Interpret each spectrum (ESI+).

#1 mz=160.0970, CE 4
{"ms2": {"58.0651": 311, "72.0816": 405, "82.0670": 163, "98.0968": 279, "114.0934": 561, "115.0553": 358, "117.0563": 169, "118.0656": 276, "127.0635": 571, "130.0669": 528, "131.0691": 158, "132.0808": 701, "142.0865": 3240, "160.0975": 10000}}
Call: The ion is C7H14NO3+. Confidence 0.99.
Assigned peaks: 58.0651 C3H8N+ | 72.0816 C4H10N+ | 98.0968 C6H12N+ | 142.0865 C7H12NO2+ | 160.0975 C7H14NO3+ precursor
Possible structures (probability): 4-hydroxy-1,1-dimethyl-3-pyrrolidin-1-iumcarboxylic acid, C[N+]1(C)CC(O)C(C(=O)O)C1 as [M]+: 5% | Betonicine, C[N+]1(C)CC(O)CC1C(=O)O as [M]+: 3% | 3-hydroxy-1,1-dimethylpyrrolidin-1-ium-2-carboxylate, C[N+]1(C)CCC(O)C1C(=O)[O-] as [M+H]+: 3% | not listed: 89%

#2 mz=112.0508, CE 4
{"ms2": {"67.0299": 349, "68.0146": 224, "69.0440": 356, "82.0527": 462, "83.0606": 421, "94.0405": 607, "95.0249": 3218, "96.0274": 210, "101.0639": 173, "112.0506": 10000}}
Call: [M+H]+, C4H5N3O, Nc1ccnc(=O)[nH]1, Cytosine [level 2].
Assigned peaks: 67.0299 C3H3N2+ | 69.0440 C3H5N2+ | 94.0405 C4H4N3+ | 95.0249 C4H3N2O+ | 112.0506 C4H6N3O+ precursor

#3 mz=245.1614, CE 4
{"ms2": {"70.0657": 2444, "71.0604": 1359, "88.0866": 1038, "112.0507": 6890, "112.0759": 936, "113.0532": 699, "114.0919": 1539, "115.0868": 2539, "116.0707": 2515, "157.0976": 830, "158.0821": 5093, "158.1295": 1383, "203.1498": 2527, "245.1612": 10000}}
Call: Likely formula C10H20N4O3 ([M+H]+, ion C10H21N4O3+). Class: Carboxylic acids and derivatives. Confidence 0.93.
Assigned peaks: 70.0657 C4H8N+ | 71.0604 C3H7N2+ | 88.0866 C3H10N3+ | 112.0507 C4H6N3O+ | 112.0759 C6H10NO+ | 114.0919 C6H12NO+ | 115.0868 C5H11N2O+ | 116.0707 C5H10NO2+ | 157.0976 C7H13N2O2+ | 158.0821 C7H12NO3+ | 158.1295 C7H16N3O+ | 203.1498 C8H19N4O2+ | 245.1612 C10H21N4O3+ precursor
Possible structures for C10H20N4O3 [M+H]+ (probability): CC(=O)NC(CCCNC(=N)N(C)C)C(=O)O (in silico): 10% | CN=C(NC)NCCCC(NC(C)=O)C(=O)O (in silico): 4% | not listed: 86%

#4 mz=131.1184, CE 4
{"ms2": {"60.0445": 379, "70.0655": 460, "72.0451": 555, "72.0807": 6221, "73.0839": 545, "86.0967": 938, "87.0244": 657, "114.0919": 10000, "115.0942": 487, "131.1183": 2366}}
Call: [M+H]+ of N-acetylputrescine (C6H14N2O); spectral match. CC(=O)NCCCCN.
Assigned peaks: 60.0445 C2H6NO+ | 72.0451 C3H6NO+ | 72.0807 C4H10N+ | 86.0967 C5H12N+ | 114.0919 C6H12NO+ | 131.1183 C6H15N2O+ precursor

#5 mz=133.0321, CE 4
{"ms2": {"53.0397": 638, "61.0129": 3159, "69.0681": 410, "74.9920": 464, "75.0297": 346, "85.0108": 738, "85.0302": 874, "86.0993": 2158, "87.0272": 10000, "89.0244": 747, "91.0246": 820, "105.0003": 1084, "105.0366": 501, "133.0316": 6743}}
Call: The ion is C5H9O2S+. This ion alone may not settle the call. Confidence 0.96.
Assigned peaks: 53.0397 C4H5+ | 85.0108 C4H5S+ | 87.0272 C4H7S+ | 105.0003 C3H5O2S+ | 105.0366 C4H9OS+ | 133.0316 C5H9O2S+ precursor

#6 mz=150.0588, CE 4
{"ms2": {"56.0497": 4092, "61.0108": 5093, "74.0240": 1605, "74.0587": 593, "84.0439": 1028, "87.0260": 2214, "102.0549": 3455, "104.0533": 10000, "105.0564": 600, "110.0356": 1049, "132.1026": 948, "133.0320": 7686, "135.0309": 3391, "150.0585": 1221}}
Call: [M+H]+ of Methionine (C5H11NO2S); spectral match. CSCCC(N)C(=O)O Isomers are not excluded.
Assigned peaks: 56.0497 C3H6N+ | 61.0108 C2H5S+ | 74.0240 C2H4NO2+ | 84.0439 C4H6NO+ | 87.0260 C4H7S+ | 102.0549 C4H8NO2+ | 104.0533 C4H10NS+ | 133.0320 C5H9O2S+ | 150.0585 C5H12NO2S+ precursor

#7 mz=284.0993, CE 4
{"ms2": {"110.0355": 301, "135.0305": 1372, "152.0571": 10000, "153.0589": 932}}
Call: Likely formula C10H13N5O5 ([M+H]+, ion C10H14N5O5+). Class: Purine nucleosides. Confidence 0.98.
Assigned peaks: 135.0305 C5H3N4O+ | 152.0571 C5H6N5O+
Possible structures for C10H13N5O5 [M+H]+ (probability): Guanosine, Nc1nc2c(ncn2C2OC(CO)C(O)C2O)c(=O)[nH]1: 43% | not listed: 57%

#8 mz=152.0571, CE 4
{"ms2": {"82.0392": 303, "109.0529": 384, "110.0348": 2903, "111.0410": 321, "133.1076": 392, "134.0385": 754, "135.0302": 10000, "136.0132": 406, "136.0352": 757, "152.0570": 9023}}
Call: The ion is C5H6N5O+. May be an in-source fragment. Confidence 0.97.
Assigned peaks: 110.0348 C4H4N3O+ | 135.0302 C5H3N4O+ | 152.0570 C5H6N5O+ precursor

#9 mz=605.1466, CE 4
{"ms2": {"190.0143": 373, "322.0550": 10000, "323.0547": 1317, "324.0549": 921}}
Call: Not annotated.

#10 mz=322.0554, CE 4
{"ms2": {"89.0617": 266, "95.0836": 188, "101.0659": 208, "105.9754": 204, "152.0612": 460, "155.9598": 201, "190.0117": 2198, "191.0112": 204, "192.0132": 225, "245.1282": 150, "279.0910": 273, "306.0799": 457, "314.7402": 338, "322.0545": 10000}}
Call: Likely formula C10H13N5O5 ([M+K]+, ion C10H13KN5O5+). Class: Purine nucleosides. This ion alone may not settle the call. Confidence 0.92.
Assigned peaks: 190.0117 C4H9KNO5+ | 322.0545 C10H13KN5O5+ precursor

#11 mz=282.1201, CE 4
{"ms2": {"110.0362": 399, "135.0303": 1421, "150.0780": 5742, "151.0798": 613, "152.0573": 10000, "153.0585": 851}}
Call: The ion is C11H16N5O4+. Confidence 1.00.
Assigned peaks: 135.0303 C5H3N4O+ | 150.0780 C6H8N5+ | 152.0573 C5H6N5O+

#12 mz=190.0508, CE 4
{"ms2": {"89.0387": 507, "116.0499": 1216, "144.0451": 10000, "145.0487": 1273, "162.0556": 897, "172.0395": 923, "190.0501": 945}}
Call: C10H7NO3, seen as [M+H]+. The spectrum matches Kynurenic acid, O=C(O)c1cc(=O)c2ccccc2[nH]1 (MSI level 2).
Assigned peaks: 89.0387 C7H5+ | 116.0499 C8H6N+ | 144.0451 C9H6NO+ | 162.0556 C9H8NO2+ | 172.0395 C10H6NO2+ | 190.0501 C10H8NO3+ precursor

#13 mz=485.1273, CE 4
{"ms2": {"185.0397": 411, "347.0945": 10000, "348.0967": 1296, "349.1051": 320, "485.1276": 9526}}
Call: No annotation.

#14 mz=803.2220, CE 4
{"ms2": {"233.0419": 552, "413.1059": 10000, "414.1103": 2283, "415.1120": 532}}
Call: No annotation.

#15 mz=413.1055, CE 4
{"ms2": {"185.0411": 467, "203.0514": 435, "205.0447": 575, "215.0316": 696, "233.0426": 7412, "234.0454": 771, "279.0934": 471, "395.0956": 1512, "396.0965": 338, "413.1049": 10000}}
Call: Likely formula C16H22O11 ([M+Na]+, ion C16H22NaO11+). Class: Prenol lipids. This ion alone may not settle the call. Confidence 0.91.
Assigned peaks: 215.0316 C10H8NaO4+ | 233.0426 C10H10NaO5+ | 395.0956 C16H20NaO10+ | 413.1049 C16H22NaO11+ precursor

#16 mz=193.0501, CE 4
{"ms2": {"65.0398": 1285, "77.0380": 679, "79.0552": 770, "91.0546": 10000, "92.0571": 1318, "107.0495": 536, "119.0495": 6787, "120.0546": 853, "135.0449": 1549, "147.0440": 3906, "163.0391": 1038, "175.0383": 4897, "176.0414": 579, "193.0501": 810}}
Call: The ion is C10H9O4+. Confidence 1.00.
Assigned peaks: 77.0380 C6H5+ | 79.0552 C6H7+ | 91.0546 C7H7+ | 107.0495 C7H7O+ | 119.0495 C8H7O+ | 135.0449 C8H7O2+ | 147.0440 C9H7O2+ | 163.0391 C9H7O3+ | 193.0501 C10H9O4+ precursor

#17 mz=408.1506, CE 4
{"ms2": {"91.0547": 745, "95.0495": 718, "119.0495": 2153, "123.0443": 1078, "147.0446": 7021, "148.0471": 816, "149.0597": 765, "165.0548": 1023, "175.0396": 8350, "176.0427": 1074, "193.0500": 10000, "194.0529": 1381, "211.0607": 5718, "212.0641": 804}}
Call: Level 3: related to the [M+NH4]+ ion of Asperulosidic acid, CC(=O)OCC1=CC(O)C2C(C(=O)O)=COC(OC3OC(CO)C(O)C(O)C3O)C12, with -C2H2O (-42.0106 Da). That gives C16H22O11 ([M+NH4]+). Probably an acetyl group removed; the site is not known. The link is tentative.
Assigned peaks: 91.0547 C7H7+ | 95.0495 C6H7O+ | 119.0495 C8H7O+ | 123.0443 C7H7O2+ | 147.0446 C9H7O2+ | 149.0597 C9H9O2+ | 165.0548 C9H9O3+ | 175.0396 C10H7O3+ | 193.0500 C10H9O4+ | 211.0607 C10H11O5+

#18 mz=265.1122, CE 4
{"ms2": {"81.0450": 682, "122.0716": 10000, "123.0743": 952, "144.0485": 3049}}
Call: The ion is C12H17N4OS+. Confidence 1.00.
Assigned peaks: 81.0450 C4H5N2+ | 122.0716 C6H8N3+ | 144.0485 C6H10NOS+

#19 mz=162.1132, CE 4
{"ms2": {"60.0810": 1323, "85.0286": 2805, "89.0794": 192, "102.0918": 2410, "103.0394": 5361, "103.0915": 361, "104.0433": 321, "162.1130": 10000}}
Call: [M+H]+ of Carnitine (C7H15NO3); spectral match. C[N+](C)(C)CC(O)CC(=O)[O-].
Assigned peaks: 60.0810 C3H10N+ protonated trimethylamine | 85.0286 C4H5O2+ acylcarnitine marker | 102.0918 C5H12NO+ | 103.0394 C4H7O3+ | 162.1130 C7H16NO3+ precursor

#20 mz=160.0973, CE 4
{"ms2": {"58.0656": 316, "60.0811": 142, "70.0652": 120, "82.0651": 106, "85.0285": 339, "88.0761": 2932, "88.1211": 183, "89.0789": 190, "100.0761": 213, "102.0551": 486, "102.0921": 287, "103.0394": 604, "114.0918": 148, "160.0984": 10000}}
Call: The ion is C7H14NO3+. Confidence 1.00.
Assigned peaks: 58.0656 C3H8N+ | 60.0811 C3H10N+ | 70.0652 C4H8N+ | 85.0285 C4H5O2+ | 88.0761 C4H10NO+ | 100.0761 C5H10NO+ | 102.0551 C4H8NO2+ | 102.0921 C5H12NO+ | 103.0394 C4H7O3+ | 114.0918 C6H12NO+ | 160.0984 C7H14NO3+ precursor

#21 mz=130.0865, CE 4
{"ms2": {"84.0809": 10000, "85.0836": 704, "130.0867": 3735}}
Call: Likely formula C6H11NO2 ([M+H]+, ion C6H12NO2+). Class: Carboxylic acids and derivatives. Confidence 0.97.
Assigned peaks: 84.0809 C5H10N+ | 130.0867 C6H12NO2+ precursor

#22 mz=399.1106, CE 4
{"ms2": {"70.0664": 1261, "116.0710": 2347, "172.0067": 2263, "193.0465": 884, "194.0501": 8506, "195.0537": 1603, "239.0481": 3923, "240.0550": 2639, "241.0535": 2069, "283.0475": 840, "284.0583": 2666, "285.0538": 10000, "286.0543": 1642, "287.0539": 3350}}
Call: No confident match or formula.

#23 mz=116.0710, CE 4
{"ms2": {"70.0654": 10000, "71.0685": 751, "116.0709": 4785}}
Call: Best structure, with high confidence: Proline, O=C(O)C1CCCN1 (C5H9NO2, [M+H]+). Confidence 0.92.
Assigned peaks: 70.0654 C4H8N+ pyrrolinium (proline/pyrrolidine immonium) | 116.0709 C5H10NO2+ precursor
Possible structures for C5H9NO2 [M+H]+ (probability): Proline, O=C(O)C1CCCN1: 92% | not listed: 8%

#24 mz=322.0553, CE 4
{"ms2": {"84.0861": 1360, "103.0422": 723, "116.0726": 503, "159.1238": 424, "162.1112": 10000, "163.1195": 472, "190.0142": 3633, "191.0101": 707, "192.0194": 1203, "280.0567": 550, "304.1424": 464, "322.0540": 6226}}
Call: No confident match or formula.

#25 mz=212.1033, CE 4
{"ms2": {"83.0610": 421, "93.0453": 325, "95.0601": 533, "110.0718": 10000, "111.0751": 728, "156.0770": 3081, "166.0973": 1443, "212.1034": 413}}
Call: Likely formula C9H13N3O3 ([M+H]+, ion C9H14N3O3+). Confidence 0.97.
Assigned peaks: 83.0610 C4H7N2+ | 95.0601 C5H7N2+ | 110.0718 C5H8N3+ | 156.0770 C6H10N3O2+ | 166.0973 C8H12N3O+ | 212.1034 C9H14N3O3+ precursor

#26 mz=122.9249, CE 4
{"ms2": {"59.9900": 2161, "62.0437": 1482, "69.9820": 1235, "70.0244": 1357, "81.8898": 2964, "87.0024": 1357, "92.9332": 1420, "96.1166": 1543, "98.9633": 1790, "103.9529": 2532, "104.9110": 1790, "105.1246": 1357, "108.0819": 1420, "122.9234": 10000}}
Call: Not annotated.

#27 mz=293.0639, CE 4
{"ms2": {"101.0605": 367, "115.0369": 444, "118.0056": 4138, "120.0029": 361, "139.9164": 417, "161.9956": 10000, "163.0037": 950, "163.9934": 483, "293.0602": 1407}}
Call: No confident match or formula.

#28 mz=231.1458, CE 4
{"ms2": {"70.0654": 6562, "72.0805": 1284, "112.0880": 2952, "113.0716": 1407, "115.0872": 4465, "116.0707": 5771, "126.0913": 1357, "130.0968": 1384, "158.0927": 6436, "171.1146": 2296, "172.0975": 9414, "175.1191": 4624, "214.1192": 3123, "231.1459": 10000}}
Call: Likely formula C9H18N4O3 ([M+H]+, ion C9H19N4O3+). Confidence 0.91.
Assigned peaks: 70.0654 C4H8N+ | 72.0805 C4H10N+ | 112.0880 C5H10N3+ | 113.0716 C5H9N2O+ | 115.0872 C5H11N2O+ | 116.0707 C5H10NO2+ | 126.0913 C7H12NO+ | 158.0927 C6H12N3O2+ | 172.0975 C8H14NO3+ | 175.1191 C6H15N4O2+ | 214.1192 C9H16N3O3+ | 231.1459 C9H19N4O3+ precursor

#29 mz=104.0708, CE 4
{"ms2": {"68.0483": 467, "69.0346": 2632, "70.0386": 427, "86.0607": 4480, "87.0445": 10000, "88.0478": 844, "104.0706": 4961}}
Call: Level 2: gamma-Aminobutyric acid | C4H9NO2 | [M+H]+ | NCCCC(=O)O Alternative with the same formula: 3-aminoisobutanoic acid (CC(CN)C(=O)O).
Assigned peaks: 69.0346 C4H5O+ | 86.0607 C4H8NO+ | 87.0445 C4H7O2+ | 104.0706 C4H10NO2+ precursor

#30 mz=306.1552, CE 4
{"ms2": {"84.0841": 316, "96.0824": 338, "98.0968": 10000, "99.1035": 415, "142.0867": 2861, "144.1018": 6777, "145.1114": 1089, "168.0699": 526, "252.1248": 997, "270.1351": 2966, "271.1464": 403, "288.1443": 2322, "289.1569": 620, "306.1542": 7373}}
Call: The ion is C13H24NO7+. Confidence 0.98.
Assigned peaks: 98.0968 C6H12N+ | 142.0867 C7H12NO2+ | 144.1018 C7H14NO2+ | 252.1248 C13H18NO4+ | 270.1351 C13H20NO5+ | 288.1443 C13H22NO6+ | 306.1542 C13H24NO7+ precursor
